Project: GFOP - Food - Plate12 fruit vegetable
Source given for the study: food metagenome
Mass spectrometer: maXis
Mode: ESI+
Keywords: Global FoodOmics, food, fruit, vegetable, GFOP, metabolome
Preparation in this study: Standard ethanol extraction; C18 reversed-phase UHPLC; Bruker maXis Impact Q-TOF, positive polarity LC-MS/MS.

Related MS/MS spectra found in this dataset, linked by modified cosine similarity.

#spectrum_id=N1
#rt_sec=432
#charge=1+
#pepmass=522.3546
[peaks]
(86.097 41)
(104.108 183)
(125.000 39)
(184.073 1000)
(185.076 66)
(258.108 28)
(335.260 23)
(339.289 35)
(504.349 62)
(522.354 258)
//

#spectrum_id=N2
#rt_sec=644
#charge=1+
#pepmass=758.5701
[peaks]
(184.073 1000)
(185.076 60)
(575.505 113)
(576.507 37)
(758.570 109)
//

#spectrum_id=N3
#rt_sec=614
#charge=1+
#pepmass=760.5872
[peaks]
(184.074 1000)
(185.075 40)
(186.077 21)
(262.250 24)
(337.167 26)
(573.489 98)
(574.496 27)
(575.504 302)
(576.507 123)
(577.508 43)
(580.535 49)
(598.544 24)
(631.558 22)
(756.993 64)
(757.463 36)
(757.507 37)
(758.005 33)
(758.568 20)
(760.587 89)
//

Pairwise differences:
N2 = N1 +C16H28O (236.216)
N3 = N2 +H2 (2.017)

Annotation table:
N1: Fragments are those of a lysophosphatidylcholine. Mass fits LPC 18:1, C26H52NO7P, as [M+H]+.
N2: [M+H]+ of PC 34:2, C42H80NO8P (rule-based lipid annotation). Only the total of carbons and double bonds is known.
N3: Lipid: PC 34:1 (C42H82NO8P, [M+H]+).
